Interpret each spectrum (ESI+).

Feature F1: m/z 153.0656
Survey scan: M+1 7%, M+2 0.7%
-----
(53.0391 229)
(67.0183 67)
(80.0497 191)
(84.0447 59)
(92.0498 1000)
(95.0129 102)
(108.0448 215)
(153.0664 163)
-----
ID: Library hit: Cn1ccc(=O)c(C(=N)O)c1; C7H8N2O2; [M+H]+. Retention 1.7 min. Energy setting: 53.
Peak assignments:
  53.0391 C4H5+
  67.0183 C4H3O+
  80.0497 C5H6N+
  84.0447 C4H6NO+
  92.0498 C6H6N+
  95.0129 C5H3O2+
  108.0448 C6H6NO+
  153.0664 C7H9N2O2+ (precursor)

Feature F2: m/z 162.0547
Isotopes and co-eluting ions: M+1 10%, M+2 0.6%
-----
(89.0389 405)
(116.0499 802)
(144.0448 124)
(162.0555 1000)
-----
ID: The ion is C9H8NO2+. Confidence 1.00. Retention 1.7 min. Energy setting: 53.
Peak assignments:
  89.0389 C7H5+
  116.0499 C8H6N+
  144.0448 C9H6NO+
  162.0555 C9H8NO2+ (precursor)

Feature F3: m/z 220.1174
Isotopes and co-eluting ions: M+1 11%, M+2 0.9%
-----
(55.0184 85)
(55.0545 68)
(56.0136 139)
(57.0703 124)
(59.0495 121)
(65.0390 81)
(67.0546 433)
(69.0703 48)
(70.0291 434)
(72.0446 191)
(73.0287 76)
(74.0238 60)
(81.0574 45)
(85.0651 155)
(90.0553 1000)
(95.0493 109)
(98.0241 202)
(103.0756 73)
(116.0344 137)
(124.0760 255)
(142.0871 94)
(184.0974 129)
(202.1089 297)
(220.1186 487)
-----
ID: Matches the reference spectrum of pantothenic acid. Formula C9H17NO5, ion [M+H]+, structure CC(C)(CO)C(O)C(O)=NCCC(=O)O. A positional isomer or stereoisomer could give the same spectrum. Belongs to Organic oxygen compounds > Organooxygen compounds. Retention 1.7 min. Energy setting: 53.
Peak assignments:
  55.0184 C3H3O+
  55.0545 C4H7+
  56.0136 C2H2NO+
  57.0703 C4H9+
  59.0495 C3H7O+
  65.0390 C5H5+
  67.0546 C5H7+
  69.0703 C5H9+
  70.0291 C3H4NO+
  72.0446 C3H6NO+
  73.0287 C3H5O2+
  74.0238 C2H4NO2+
  85.0651 C5H9O+
  90.0553 C3H8NO2+
  95.0493 C6H7O+
  98.0241 C4H4NO2+
  103.0756 C5H11O2+ (piece *C(O)C(C)(C)CO)
  116.0344 C4H6NO3+ (piece *C(O)=NCCC(=O)O)
  124.0760 C7H10NO+
  142.0871 C7H12NO2+
  184.0974 C9H14NO3+
  202.1089 C9H16NO4+
  220.1186 C9H18NO5+ (precursor)

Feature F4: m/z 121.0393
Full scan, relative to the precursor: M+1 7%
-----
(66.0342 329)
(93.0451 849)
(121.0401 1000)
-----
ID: The ion is C6H5N2O+. Confidence 1.00. Retention 1.8 min. Energy setting: 53.
Peak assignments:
  66.0342 C4H4N+
  93.0451 C5H5N2+
  121.0401 C6H5N2O+ (precursor)

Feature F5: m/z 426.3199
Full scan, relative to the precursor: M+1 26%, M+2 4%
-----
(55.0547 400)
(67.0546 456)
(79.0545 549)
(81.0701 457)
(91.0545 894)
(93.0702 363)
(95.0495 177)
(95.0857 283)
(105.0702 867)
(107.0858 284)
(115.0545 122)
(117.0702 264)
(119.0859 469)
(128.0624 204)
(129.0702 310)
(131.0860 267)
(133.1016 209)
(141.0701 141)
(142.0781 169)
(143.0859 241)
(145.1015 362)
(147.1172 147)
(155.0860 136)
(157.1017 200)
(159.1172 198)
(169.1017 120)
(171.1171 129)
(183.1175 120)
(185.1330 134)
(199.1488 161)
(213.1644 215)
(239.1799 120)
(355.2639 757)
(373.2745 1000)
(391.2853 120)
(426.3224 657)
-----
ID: Neutral formula C24H40O5 ([M+NH4]+); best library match cholic acid, SMILES CC(CCC(=O)O)C1CCC2C3C(O)CC4CC(O)CCC4(C)C3CC(O)C12C. A positional isomer or stereoisomer could give the same spectrum. Class: Lipids and lipid-like molecules > Steroids and steroid derivatives. Retention 1.6 min. Energy setting: 53.
Peak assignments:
  55.0547 C4H7+
  67.0546 C5H7+
  79.0545 C6H7+
  81.0701 C6H9+
  91.0545 C7H7+
  93.0702 C7H9+
  95.0857 C7H11+
  105.0702 C8H9+
  107.0858 C8H11+
  117.0702 C9H9+
  119.0859 C9H11+
  131.0860 C10H11+
  133.1016 C10H13+
  143.0859 C11H11+
  145.1015 C11H13+
  147.1172 C11H15+
  157.1017 C12H13+
  159.1172 C12H15+
  171.1171 C13H15+
  183.1175 C14H15+
  185.1330 C14H17+
  199.1488 C15H19+
  213.1644 C16H21+
  355.2639 C24H35O2+
  373.2745 C24H37O3+
  391.2853 C24H39O4+
  426.3224 C24H44NO5+ (precursor)

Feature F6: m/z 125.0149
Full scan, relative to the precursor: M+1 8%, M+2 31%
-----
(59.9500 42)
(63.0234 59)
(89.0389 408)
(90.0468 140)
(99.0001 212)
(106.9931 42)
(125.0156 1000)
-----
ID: The ion is C7H6Cl+. Confidence 0.99. Retention 1.8 min. Energy setting: 53.
Peak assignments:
  63.0234 C5H3+
  89.0389 C7H5+
  90.0468 C7H6+•
  99.0001 C5H4Cl+
  125.0156 C7H6Cl+ (precursor)

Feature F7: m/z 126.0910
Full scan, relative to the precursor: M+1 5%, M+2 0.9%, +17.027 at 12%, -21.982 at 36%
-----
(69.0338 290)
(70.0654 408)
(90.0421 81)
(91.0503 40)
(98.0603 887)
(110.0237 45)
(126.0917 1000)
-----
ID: The ion is C7H12NO+. Confidence 1.00. Retention 2.0 min. Energy setting: 53.
Peak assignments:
  69.0338 C4H5O+
  70.0654 C4H8N+
  98.0603 C5H8NO+
  126.0917 C7H12NO+ (precursor)
Chance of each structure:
  1-(3-hydroxypropyl)pyrrolidin-2-one, O=C1CCCN1CCCO as [M+H-H2O]+ (34%)
  1-prop-2-enylpyrrolidin-2-one, C=CCN1CCCC1=O as [M+H]+ (3%)
  something else (63%)

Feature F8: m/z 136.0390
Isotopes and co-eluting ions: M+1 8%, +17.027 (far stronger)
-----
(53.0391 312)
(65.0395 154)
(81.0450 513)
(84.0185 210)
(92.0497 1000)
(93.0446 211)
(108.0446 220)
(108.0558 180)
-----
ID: The ion is C7H6NO2+. Confidence 0.96. Retention 1.7 min. Energy setting: 53.
Peak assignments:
  53.0391 C4H5+
  65.0395 C5H5+
  92.0497 C6H6N+
  108.0446 C6H6NO+
Chance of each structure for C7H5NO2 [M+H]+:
  1-azacyclohepta-5,7-dien-2-yne-4-carboxylic acid, O=C(O)C1C#CN=CC=C1 (11%)
  [1,2]dioxino[4,3-c]pyridine, C1=Cc2cnccc2OO1 (4%)
  something else (85%)

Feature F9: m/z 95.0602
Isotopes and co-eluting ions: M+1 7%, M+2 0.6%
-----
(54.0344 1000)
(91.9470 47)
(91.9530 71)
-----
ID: The ion is C5H7N2+. Confidence 1.00. Retention 1.6 min. Energy setting: 53.
Peak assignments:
  54.0344 C3H4N+

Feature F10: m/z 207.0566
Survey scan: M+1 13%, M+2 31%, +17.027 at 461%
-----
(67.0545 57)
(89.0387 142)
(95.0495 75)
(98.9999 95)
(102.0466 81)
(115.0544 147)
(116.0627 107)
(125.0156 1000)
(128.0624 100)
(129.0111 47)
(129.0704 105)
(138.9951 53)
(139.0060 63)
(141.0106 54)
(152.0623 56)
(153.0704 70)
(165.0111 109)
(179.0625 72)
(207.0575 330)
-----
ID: The ion is C12H12ClO+. Confidence 0.99. Retention 1.7 min. Energy setting: 53.
Peak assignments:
  67.0545 C5H7+
  89.0387 C7H5+
  95.0495 C6H7O+
  98.9999 C5H4Cl+
  115.0544 C9H7+
  116.0627 C9H8+•
  125.0156 C7H6Cl+
  128.0624 C10H8+•
  129.0111 C6H6ClO+
  129.0704 C10H9+
  138.9951 C7H4ClO+
  141.0106 C7H6ClO+
  153.0704 C12H9+
  165.0111 C9H6ClO+
  179.0625 C11H12Cl+
  207.0575 C12H12ClO+ (precursor)

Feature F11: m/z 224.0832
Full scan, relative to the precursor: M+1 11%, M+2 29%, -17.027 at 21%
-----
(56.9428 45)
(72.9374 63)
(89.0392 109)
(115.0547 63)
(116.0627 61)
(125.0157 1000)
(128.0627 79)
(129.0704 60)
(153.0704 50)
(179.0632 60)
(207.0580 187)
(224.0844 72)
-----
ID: The ion is C12H15ClNO+. Class: Benzene and substituted derivatives. Confidence 1.00. Retention 1.7 min. Energy setting: 53.
Peak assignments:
  89.0392 C7H5+
  115.0547 C9H7+
  125.0157 C7H6Cl+
  129.0704 C10H9+
  179.0632 C11H12Cl+
  207.0580 C12H12ClO+
  224.0844 C12H15ClNO+ (precursor)

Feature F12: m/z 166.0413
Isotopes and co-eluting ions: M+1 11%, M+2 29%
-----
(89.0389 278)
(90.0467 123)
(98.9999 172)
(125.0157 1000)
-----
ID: The ion is C9H9ClN+. Class: Benzene and substituted derivatives. Confidence 0.99. Retention 1.8 min. Energy setting: 53.
Peak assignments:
  89.0389 C7H5+
  90.0467 C7H6+•
  98.9999 C5H4Cl+
  125.0157 C7H6Cl+

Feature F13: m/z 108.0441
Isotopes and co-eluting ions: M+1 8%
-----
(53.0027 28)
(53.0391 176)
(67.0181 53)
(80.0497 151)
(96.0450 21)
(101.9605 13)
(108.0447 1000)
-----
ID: The ion is C6H6NO+. Possibly formed in the source. Confidence 0.99. Retention 1.8 min. Energy setting: 53.
Peak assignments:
  53.0027 C3HO+
  53.0391 C4H5+
  67.0181 C4H3O+
  80.0497 C5H6N+
  108.0447 C6H6NO+ (precursor)

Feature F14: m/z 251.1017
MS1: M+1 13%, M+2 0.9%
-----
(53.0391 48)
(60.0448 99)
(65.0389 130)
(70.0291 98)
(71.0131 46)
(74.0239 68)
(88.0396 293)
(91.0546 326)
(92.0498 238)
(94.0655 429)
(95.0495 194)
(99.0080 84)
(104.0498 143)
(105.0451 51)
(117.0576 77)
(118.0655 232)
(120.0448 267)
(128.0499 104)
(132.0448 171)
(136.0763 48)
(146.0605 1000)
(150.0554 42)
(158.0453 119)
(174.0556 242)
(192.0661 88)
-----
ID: Level 3: C12H14N2O4 | [M+H]+ | CC(=O)NC(CC(=O)c1ccccc1N)C(=O)O or isomer. Retention 1.6 min. Energy setting: 53.
Peak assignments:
  60.0448 C2H6NO+
  70.0291 C3H4NO+
  74.0239 C2H4NO2+
  88.0396 C3H6NO2+
  91.0546 C7H7+
  94.0655 C6H8N+
  95.0495 C6H7O+
  99.0080 C4H3O3+
  104.0498 C7H6N+
  120.0448 C7H6NO+
  132.0448 C8H6NO+
  136.0763 C8H10NO+
  146.0605 C9H8NO+
  150.0554 C8H8NO2+
  158.0453 C6H8NO4+
  174.0556 C10H8NO2+
  192.0661 C10H10NO3+

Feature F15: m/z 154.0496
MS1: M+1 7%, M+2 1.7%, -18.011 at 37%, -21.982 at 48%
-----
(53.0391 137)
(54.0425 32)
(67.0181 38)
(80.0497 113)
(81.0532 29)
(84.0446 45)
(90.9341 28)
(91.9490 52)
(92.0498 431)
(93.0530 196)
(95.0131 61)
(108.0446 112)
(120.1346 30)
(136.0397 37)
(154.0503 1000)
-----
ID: Ion C7H8NO3+, likely [M+H]+ of C7H7NO3; structure open. Confidence 0.98. Retention 1.7 min. Energy setting: 53.
Peak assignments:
  53.0391 C4H5+
  67.0181 C4H3O+
  80.0497 C5H6N+
  84.0446 C4H6NO+
  92.0498 C6H6N+
  95.0131 C5H3O2+
  108.0446 C6H6NO+
  136.0397 C7H6NO2+
  154.0503 C7H8NO3+ (precursor)
Chance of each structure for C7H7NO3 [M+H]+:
  1-methyl-4-oxopyridine-3-carboxylic acid, Cn1ccc(=O)c(C(=O)O)c1 (24%)
  4-Hydroxy-6-methylnicotinic acid, Cc1cc(=O)c(C(=O)O)c[nH]1 (6%)
  something else (70%)

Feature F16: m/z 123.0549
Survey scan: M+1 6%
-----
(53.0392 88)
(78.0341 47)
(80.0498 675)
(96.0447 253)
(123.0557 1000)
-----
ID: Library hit: Nicotinamide; C6H6N2O; [M+H]+; O=C(N)c1cccnc1. Retention 1.6 min. Energy setting: 53.
Peak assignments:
  53.0392 C4H5+
  78.0341 C5H4N+
  80.0498 C5H6N+
  96.0447 C5H6NO+
  123.0557 C6H7N2O+ (precursor)

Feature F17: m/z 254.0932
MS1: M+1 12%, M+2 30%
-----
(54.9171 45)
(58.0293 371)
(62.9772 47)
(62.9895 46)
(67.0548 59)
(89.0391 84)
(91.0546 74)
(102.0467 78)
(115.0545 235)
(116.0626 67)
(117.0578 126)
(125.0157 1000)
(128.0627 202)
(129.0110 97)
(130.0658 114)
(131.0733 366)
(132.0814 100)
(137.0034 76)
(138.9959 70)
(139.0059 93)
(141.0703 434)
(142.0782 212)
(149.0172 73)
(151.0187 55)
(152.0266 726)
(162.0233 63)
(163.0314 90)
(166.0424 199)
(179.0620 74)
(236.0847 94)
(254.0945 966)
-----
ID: Ion C13H17ClNO2+, likely [M+H]+ of C13H16ClNO2; structure open. Confidence 0.94. Retention 1.8 min. Energy setting: 53.
Peak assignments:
  58.0293 C2H4NO+
  67.0548 C5H7+
  89.0391 C7H5+
  91.0546 C7H7+
  115.0545 C9H7+
  117.0578 C8H7N+•
  125.0157 C7H6Cl+
  128.0627 C10H8+•
  129.0110 C6H6ClO+
  130.0658 C9H8N+
  131.0733 C9H9N+•
  132.0814 C9H10N+
  138.9959 C7H4ClO+
  141.0703 C11H9+
  142.0782 C11H10+•
  152.0266 C8H7ClN+
  163.0314 C10H8Cl+
  166.0424 C9H9ClN+
  179.0620 C11H12Cl+
  236.0847 C13H15ClNO+
  254.0945 C13H17ClNO2+ (precursor)
Chance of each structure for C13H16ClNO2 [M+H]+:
  Cyclohexanone, 2-(2-chlorophenyl)-6-hydroxy-2-(methylamino), CNC1(c2ccccc2Cl)CCCC(O)C1=O (12%)
  something else (88%)

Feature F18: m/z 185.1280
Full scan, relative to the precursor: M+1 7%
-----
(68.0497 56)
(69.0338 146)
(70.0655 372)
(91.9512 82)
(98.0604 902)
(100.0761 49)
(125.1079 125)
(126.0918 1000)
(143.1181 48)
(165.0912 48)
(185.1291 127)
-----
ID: The ion is C9H17N2O2+. Class: Pyrrolidines. Confidence 1.00. Retention 1.8 min. Energy setting: 53.
Peak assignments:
  68.0497 C4H6N+
  69.0338 C4H5O+
  70.0655 C4H8N+
  98.0604 C5H8NO+
  100.0761 C5H10NO+
  125.1079 C7H13N2+
  126.0918 C7H12NO+
  143.1181 C7H15N2O+
  185.1291 C9H17N2O2+ (precursor)

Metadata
Organism: Rattus norvegicus
Instrument: Thermo Q Exactive Orbitrap
Time: 3 weeks treatment
Health: control (group housed)
Material: serum
Dose: 15 mg/kg/day
Treatment: fluoxetine
Run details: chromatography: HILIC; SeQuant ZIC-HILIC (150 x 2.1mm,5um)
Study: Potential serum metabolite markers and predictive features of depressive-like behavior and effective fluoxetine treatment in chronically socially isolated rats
